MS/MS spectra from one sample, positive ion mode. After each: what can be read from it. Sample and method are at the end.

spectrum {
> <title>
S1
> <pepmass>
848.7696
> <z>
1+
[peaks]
549.486 (17) "C35H65O4+"
551.501 (15) "C35H67O4+"
575.501 (51) "C37H67O4+"
577.517 (17) "C37H69O4+"
603.534 (3) "C39H71O4+"
663.618 (5)
761.587 (5)
848.766 (100) "C53H102NO6+ (precursor)"
}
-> Level 3: TG 50:2 | C53H98O6 | [M+NH4]+. It comes off at 13.9 min.

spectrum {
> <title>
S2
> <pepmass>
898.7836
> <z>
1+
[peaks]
184.073 (11)
599.502 (69) "C39H67O4+"
601.518 (100) "C39H69O4+"
603.532 (10) "C39H71O4+"
713.644 (17) "C47H85O4+"
863.745 (5) "C57H99O5+"
881.758 (36) "C57H101O6+"
}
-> Lipid: TG 54:5 (C57H100O6, [M+NH4]+). It comes off at 15.0 min.

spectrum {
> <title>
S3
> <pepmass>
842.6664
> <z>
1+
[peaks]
184.073 (11) "C5H15NO4P+"
657.580 (3) "C43H77O4+"
688.626 (2) "C44H82NO4+"
723.489 (1)
757.556 (1)
782.500 (1)
782.525 (1)
782.567 (3)
784.556 (1)
784.587 (1) "C44H83NO8P+"
842.662 (100) "C48H93NO8P+ (precursor)"
}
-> [M+H]+ of PC 40:2, C48H92NO8P (rule-based lipid annotation). Only the total of carbons and double bonds is known. It comes off at 14.9 min.

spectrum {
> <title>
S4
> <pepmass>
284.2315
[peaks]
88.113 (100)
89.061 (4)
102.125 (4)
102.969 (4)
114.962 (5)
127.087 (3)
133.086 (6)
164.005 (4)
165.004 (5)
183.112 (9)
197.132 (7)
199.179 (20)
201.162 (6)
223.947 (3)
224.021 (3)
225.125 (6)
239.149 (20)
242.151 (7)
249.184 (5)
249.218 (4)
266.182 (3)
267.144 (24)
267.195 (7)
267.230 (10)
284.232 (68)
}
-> Unassigned. It comes off at 16.3 min.

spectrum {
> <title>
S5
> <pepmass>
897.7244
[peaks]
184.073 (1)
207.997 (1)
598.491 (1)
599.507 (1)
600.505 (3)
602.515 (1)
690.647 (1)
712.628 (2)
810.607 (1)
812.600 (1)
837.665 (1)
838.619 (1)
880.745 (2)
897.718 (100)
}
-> No annotation. It comes off at 12.1 min.

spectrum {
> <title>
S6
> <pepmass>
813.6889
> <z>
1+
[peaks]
184.073 (20) "C5H15NO4P+"
207.999 (1)
606.554 (1)
628.536 (2)
633.635 (1) "C46H81+"
659.593 (1)
726.518 (1)
795.684 (3)
813.684 (100) "C47H94N2O6P+ (precursor)"
}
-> Ion C47H94N2O6P+, likely [M+H]+ of C47H93N2O6P; structure open. Likely class: Sphingolipids. Confidence 0.97. It comes off at 15.9 min.

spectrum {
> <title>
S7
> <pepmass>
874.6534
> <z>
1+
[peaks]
575.499 (7)
577.514 (5)
601.515 (5) "C39H69O4+"
689.641 (100)
874.649 (61) "C48H93NO10P+ (precursor)"
}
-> Level 3: PS 42:1 | C48H92NO10P | [M+H]+. It comes off at 17.9 min.

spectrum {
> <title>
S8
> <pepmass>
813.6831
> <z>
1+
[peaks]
184.073 (20) "C5H15NO4P+"
207.998 (1)
606.549 (1)
628.532 (2)
659.590 (1)
795.686 (3)
813.680 (100) "C47H94N2O6P+ (precursor)"
}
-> SM 42:2;O2, C47H93N2O6P, [M+H]+; sphingomyelin by its class-specific fragments. It comes off at 17.4 min.

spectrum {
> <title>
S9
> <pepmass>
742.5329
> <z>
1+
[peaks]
269.226 (3)
287.235 (5) "C20H31O+"
341.305 (13) "C21H41O3+"
421.271 (5) "C21H42O6P+"
601.519 (9) "C39H69O4+"
627.533 (100)
725.511 (21) "C41H74O8P+"
742.542 (93) "C41H77NO8P+ (precursor)"
}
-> Composition C41H77NO8P+; not identified further. Likely class: Glycerophospholipids. Confidence 0.95. It comes off at 13.8 min.

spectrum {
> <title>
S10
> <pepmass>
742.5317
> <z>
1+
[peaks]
287.237 (6) "C20H31O+"
341.304 (12) "C21H41O3+"
421.271 (5) "C21H42O6P+"
601.518 (7) "C39H69O4+"
627.532 (100)
707.510 (3)
725.511 (24) "C41H74O8P+"
742.540 (96) "C41H77NO8P+ (precursor)"
}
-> Composition C41H77NO8P+; not identified further. Likely class: Glycerophospholipids. Confidence 0.95. It comes off at 12.6 min.

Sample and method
Run details: run type: pooled QC
Dataset: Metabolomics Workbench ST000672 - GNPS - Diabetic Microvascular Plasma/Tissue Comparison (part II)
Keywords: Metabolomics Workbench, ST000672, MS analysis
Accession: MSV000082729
